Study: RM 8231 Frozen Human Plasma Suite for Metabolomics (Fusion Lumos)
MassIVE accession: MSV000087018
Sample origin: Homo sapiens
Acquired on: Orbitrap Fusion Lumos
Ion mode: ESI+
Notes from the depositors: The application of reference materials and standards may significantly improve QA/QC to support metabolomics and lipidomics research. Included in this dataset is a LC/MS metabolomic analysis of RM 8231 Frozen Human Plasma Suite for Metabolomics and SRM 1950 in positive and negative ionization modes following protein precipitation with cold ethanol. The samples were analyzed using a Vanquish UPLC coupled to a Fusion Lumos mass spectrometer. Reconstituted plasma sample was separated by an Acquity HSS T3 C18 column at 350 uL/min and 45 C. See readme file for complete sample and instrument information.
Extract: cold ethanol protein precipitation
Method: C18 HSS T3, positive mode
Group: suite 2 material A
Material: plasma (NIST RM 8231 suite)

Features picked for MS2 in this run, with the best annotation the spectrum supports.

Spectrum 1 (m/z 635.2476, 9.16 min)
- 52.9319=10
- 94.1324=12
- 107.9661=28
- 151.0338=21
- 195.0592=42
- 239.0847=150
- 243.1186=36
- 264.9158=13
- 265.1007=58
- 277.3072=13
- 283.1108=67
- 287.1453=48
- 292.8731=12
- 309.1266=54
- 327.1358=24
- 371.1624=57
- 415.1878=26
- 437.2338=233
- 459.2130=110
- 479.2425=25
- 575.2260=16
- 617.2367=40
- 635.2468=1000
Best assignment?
Best formula C31H37F3N4O5S as [M+H]+; not identified further.
Fragment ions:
  m/z 575.2260 C29H34F3N4O3S+
  m/z 617.2367 C31H36F3N4O4S+
  m/z 635.2468 C31H38F3N4O5S+ precursor

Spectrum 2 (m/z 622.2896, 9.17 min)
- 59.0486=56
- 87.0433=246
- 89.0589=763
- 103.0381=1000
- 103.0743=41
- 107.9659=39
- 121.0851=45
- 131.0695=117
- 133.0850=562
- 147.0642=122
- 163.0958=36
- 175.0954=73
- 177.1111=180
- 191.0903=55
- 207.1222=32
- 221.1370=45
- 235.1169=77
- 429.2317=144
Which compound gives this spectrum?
Ion C24H48NO17+, likely [M+NH4]+ of C24H44O17; structure open. Estimated probability 0.97.
Fragment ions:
  m/z 59.0486 C3H7O+
  m/z 87.0433 C4H7O2+
  m/z 89.0589 C4H9O2+
  m/z 103.0381 C4H7O3+
  m/z 103.0743 C5H11O2+
  m/z 121.0851 C5H13O3+
  m/z 131.0695 C6H11O3+
  m/z 133.0850 C6H13O3+
  m/z 147.0642 C6H11O4+
  m/z 175.0954 C8H15O4+
  m/z 177.1111 C8H17O4+
  m/z 191.0903 C8H15O5+
  m/z 221.1370 C10H21O5+
  m/z 235.1169 C10H19O6+
  m/z 429.2317 C21H35NO8+•
Chance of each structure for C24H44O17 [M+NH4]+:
  14% O=C(COCCOCCOCCOCCOCCOCCOCCOCCO)OC1OC(C(=O)O)C(O)C(O)C1O (in silico)
  86% not listed

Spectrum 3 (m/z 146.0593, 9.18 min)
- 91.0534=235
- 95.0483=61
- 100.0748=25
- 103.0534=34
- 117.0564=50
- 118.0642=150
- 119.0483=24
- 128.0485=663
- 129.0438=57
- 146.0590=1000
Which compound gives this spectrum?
Ion formula C9H8NO+; adduct and structure open. Likely class: Isoquinolines and derivatives. Estimated probability 1.00.
Fragment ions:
  m/z 91.0534 C7H7+
  m/z 103.0534 C8H7+
  m/z 118.0642 C8H8N+
  m/z 128.0485 C9H6N+
  m/z 146.0590 C9H8NO+ precursor

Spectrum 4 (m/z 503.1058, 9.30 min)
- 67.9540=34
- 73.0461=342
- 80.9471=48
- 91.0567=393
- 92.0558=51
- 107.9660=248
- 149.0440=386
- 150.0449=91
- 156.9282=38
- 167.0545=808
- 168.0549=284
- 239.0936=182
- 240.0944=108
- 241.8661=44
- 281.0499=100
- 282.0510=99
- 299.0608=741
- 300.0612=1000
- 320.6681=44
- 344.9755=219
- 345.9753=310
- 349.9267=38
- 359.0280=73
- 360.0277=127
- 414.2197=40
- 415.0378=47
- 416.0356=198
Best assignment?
No annotation.

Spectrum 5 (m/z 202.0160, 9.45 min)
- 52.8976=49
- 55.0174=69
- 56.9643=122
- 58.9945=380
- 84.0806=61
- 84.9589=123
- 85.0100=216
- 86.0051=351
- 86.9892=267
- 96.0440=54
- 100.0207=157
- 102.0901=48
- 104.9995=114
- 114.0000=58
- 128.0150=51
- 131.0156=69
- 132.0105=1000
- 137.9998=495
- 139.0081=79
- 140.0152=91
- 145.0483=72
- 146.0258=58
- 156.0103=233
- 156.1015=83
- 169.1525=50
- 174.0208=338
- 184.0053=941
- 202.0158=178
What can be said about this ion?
Ion formula C7H8NO4S+; adduct and structure open. Estimated probability 0.99.
Fragment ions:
  m/z 55.0174 C3H3O+
  m/z 58.9945 C2H3S+
  m/z 85.0100 C4H5S+
  m/z 86.0051 C3H4NS+
  m/z 86.9892 C3H3OS+
  m/z 96.0440 C5H6NO+
  m/z 100.0207 C4H6NS+
  m/z 104.9995 C3H5O2S+
  m/z 114.0000 C4H4NOS+
  m/z 128.0150 C5H6NOS+
  m/z 131.0156 C5H7O2S+
  m/z 132.0105 C4H6NO2S+
  m/z 137.9998 C6H4NOS+
  m/z 140.0152 C6H6NOS+
  m/z 146.0258 C5H8NO2S+
  m/z 156.0103 C6H6NO2S+
  m/z 174.0208 C6H8NO3S+
  m/z 184.0053 C7H6NO3S+
  m/z 202.0158 C7H8NO4S+ precursor

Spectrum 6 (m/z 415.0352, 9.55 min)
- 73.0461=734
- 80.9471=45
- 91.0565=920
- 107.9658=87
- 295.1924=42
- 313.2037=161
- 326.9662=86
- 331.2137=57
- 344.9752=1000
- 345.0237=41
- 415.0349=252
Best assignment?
No confident match or formula.

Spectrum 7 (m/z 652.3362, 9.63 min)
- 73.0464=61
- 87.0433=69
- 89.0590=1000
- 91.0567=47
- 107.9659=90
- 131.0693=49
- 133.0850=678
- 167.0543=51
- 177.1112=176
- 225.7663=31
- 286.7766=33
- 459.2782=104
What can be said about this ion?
Ion C26H54NO17+, likely [M+NH4]+ of C26H50O17; structure open. Estimated probability 0.97.
Fragment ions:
  m/z 87.0433 C4H7O2+
  m/z 89.0590 C4H9O2+
  m/z 131.0693 C6H11O3+
  m/z 133.0850 C6H13O3+
  m/z 167.0543 C5H11O6+
  m/z 177.1112 C8H17O4+
  m/z 459.2782 C20H43O11+
Chance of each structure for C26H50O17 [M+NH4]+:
  15% O=C(O)C1OC(OCCOCCOCCOCCOCCOCCOCCOCCOCCOCCO)C(O)C(O)C1O (in silico)
  85% not listed

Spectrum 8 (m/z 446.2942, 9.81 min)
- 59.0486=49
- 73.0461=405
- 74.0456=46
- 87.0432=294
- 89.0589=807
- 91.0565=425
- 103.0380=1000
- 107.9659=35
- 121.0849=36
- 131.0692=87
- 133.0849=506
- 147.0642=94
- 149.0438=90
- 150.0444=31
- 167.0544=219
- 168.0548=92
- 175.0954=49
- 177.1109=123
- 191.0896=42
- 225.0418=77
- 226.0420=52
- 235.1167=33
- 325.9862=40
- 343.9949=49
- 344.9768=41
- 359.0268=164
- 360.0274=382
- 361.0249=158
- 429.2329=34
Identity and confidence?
Ion C19H44NO10+, likely [M+NH4]+ of C19H40O10; structure open. Likely class: Organooxygen compounds. Estimated probability 0.92.
Fragment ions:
  m/z 59.0486 C3H7O+
  m/z 87.0432 C4H7O2+
  m/z 89.0589 C4H9O2+
  m/z 103.0380 C4H7O3+
  m/z 131.0692 C6H11O3+
  m/z 133.0849 C6H13O3+
  m/z 147.0642 C6H11O4+
  m/z 149.0438 C5H9O5+
  m/z 167.0544 C5H11O6+
  m/z 175.0954 C8H15O4+
  m/z 177.1109 C8H17O4+
  m/z 191.0896 C8H15O5+

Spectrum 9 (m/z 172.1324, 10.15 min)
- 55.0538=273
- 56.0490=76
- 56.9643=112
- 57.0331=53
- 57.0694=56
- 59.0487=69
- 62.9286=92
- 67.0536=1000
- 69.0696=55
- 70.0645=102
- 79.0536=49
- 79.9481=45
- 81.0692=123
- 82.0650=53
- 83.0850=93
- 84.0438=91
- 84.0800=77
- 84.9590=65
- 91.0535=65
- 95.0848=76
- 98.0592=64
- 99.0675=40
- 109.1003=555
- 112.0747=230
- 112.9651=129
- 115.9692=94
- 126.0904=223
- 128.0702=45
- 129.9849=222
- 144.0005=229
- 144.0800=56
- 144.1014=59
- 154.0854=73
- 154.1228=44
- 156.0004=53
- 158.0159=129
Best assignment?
Ion formula C9H18NO2+; adduct and structure open. Estimated probability 1.00.
Fragment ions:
  m/z 55.0538 C4H7+
  m/z 56.0490 C3H6N+
  m/z 57.0331 C3H5O+
  m/z 57.0694 C4H9+
  m/z 59.0487 C3H7O+
  m/z 67.0536 C5H7+
  m/z 69.0696 C5H9+
  m/z 70.0645 C4H8N+
  m/z 79.0536 C6H7+
  m/z 81.0692 C6H9+
  m/z 82.0650 C5H8N+
  m/z 83.0850 C6H11+
  m/z 84.0438 C4H6NO+
  m/z 84.0800 C5H10N+
  m/z 91.0535 C7H7+
  m/z 95.0848 C7H11+
  m/z 98.0592 C5H8NO+
  m/z 109.1003 C8H13+
  m/z 112.0747 C6H10NO+
  m/z 126.0904 C7H12NO+
  m/z 128.0702 C6H10NO2+
  m/z 144.1014 C7H14NO2+

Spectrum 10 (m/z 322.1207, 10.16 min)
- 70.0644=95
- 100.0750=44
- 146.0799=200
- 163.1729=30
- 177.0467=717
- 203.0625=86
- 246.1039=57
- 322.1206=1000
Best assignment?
Ion C15H20N3O3S+, likely [M+H]+ of C15H19N3O3S; structure open. Likely class: Diazinanes. Estimated probability 0.99.
Fragment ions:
  m/z 70.0644 C4H8N+
  m/z 100.0750 C5H10NO+
  m/z 146.0799 C6H12NO3+
  m/z 177.0467 C9H9N2S+
  m/z 203.0625 C11H11N2S+
  m/z 246.1039 C13H16N3S+
  m/z 322.1206 C15H20N3O3S+ precursor
Chance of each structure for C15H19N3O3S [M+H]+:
  23% O=C(O)COCCN1CCN(c2nsc3ccccc23)CC1 (in silico)
  77% not listed

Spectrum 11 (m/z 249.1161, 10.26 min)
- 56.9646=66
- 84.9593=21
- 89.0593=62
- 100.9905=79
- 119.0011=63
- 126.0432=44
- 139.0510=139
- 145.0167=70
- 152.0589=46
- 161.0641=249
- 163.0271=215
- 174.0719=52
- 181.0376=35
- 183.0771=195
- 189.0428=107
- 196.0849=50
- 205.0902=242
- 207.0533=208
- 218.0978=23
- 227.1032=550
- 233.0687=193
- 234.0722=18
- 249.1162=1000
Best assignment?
No annotation.

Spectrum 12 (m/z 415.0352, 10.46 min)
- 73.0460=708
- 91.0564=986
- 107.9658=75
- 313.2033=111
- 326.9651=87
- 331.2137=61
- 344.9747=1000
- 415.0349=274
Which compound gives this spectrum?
Unknown.

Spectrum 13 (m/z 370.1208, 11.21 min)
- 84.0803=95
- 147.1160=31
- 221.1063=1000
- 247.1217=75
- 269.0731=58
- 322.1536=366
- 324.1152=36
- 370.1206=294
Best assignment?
Ion C19H20N3O3S+, likely [M+H]+ of C19H19N3O3S; structure open. Estimated probability 0.88.
Fragment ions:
  m/z 84.0803 C5H10N+
  m/z 221.1063 C15H13N2+
  m/z 247.1217 C17H15N2+
  m/z 269.0731 C15H13N2OS+
  m/z 322.1536 C19H20N3O2+
  m/z 370.1206 C19H20N3O3S+ precursor
Chance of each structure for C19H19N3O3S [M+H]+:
  17% O=C(O)CN1CCN(C2=Nc3ccccc3[S+]([O-])c3ccccc32)CC1 (in silico)
  83% not listed

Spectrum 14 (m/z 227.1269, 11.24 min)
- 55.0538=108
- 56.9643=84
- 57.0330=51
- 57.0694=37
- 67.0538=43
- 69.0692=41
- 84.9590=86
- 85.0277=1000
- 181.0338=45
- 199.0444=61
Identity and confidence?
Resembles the [M+H]+ spectrum of 3-hydroxy-C8-homoserine lactone (CCCCCC(O)CC(=O)NC1CCOC1=O, m/z 244.1543); the precursor differs by -H3N. That gives C12H19O4+. The formula is firmer than the structure.
Fragment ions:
  m/z 55.0538 C4H7+
  m/z 57.0330 C3H5O+
  m/z 67.0538 C5H7+
  m/z 69.0692 C5H9+
  m/z 85.0277 C4H5O2+

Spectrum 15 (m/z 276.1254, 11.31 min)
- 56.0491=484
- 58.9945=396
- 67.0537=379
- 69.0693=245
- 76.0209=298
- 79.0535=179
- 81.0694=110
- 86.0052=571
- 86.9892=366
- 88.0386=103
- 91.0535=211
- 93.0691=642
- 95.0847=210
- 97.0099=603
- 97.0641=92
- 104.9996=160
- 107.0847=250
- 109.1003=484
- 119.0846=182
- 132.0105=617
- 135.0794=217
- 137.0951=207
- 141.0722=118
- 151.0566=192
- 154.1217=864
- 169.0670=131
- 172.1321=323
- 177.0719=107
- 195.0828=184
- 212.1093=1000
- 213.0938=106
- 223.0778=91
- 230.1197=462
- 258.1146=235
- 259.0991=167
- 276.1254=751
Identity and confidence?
Ion formula C12H22NO4S+; adduct and structure open. Estimated probability 1.00.
Fragment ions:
  m/z 56.0491 C3H6N+
  m/z 58.9945 C2H3S+
  m/z 67.0537 C5H7+
  m/z 69.0693 C5H9+
  m/z 76.0209 C2H6NS+
  m/z 79.0535 C6H7+
  m/z 81.0694 C6H9+
  m/z 86.0052 C3H4NS+
  m/z 86.9892 C3H3OS+
  m/z 88.0386 C3H6NO2+
  m/z 91.0535 C7H7+
  m/z 93.0691 C7H9+
  m/z 95.0847 C7H11+
  m/z 97.0099 C5H5S+
  m/z 97.0641 C6H9O+
  m/z 104.9996 C3H5O2S+
  m/z 107.0847 C8H11+
  m/z 109.1003 C8H13+
  m/z 119.0846 C9H11+
  m/z 132.0105 C4H6NO2S+
  m/z 135.0794 C9H11O+
  m/z 137.0951 C9H13O+
  m/z 141.0722 C8H13S+
  m/z 151.0566 C9H11S+
  m/z 154.1217 C9H16NO+
  m/z 169.0670 C9H13OS+
  m/z 172.1321 C9H18NO2+
  m/z 177.0719 C11H13S+
  m/z 195.0828 C11H15OS+
  m/z 212.1093 C11H18NOS+
  m/z 213.0938 C11H17O2S+
  m/z 223.0778 C12H15O2S+
  m/z 230.1197 C11H20NO2S+
  m/z 258.1146 C12H20NO3S+
  m/z 276.1254 C12H22NO4S+ precursor

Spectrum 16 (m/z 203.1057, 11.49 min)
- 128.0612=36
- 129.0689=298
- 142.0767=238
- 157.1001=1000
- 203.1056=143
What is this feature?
Ion formula C13H15O2+; adduct and structure open. Estimated probability 1.00.
Fragment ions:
  m/z 129.0689 C10H9+
  m/z 142.0767 C11H10+•
  m/z 157.1001 C12H13+
  m/z 203.1056 C13H15O2+ precursor

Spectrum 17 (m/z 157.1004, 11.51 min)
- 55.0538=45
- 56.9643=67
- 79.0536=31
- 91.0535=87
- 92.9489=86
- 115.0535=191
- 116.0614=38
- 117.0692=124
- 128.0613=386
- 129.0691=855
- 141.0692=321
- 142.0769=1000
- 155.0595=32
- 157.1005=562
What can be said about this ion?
Ion formula C12H13+; adduct and structure open. Estimated probability 1.00.
Fragment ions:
  m/z 55.0538 C4H7+
  m/z 91.0535 C7H7+
  m/z 115.0535 C9H7+
  m/z 117.0692 C9H9+
  m/z 128.0613 C10H8+•
  m/z 129.0691 C10H9+
  m/z 141.0692 C11H9+
  m/z 142.0769 C11H10+•
  m/z 157.1005 C12H13+ precursor

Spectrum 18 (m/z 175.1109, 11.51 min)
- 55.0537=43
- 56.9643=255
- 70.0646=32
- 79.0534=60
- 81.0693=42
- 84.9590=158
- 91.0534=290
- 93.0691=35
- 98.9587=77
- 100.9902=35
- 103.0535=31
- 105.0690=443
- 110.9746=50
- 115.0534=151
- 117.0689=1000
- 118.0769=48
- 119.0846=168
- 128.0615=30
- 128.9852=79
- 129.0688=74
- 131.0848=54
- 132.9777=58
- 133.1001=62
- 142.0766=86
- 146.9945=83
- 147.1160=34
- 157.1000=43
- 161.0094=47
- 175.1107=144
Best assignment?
Ion formula C12H15O+; adduct and structure open. Estimated probability 0.99.
Fragment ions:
  m/z 55.0537 C4H7+
  m/z 79.0534 C6H7+
  m/z 81.0693 C6H9+
  m/z 91.0534 C7H7+
  m/z 105.0690 C8H9+
  m/z 115.0534 C9H7+
  m/z 117.0689 C9H9+
  m/z 119.0846 C9H11+
  m/z 129.0688 C10H9+
  m/z 131.0848 C10H11+
  m/z 133.1001 C10H13+
  m/z 157.1000 C12H13+
  m/z 175.1107 C12H15O+ precursor
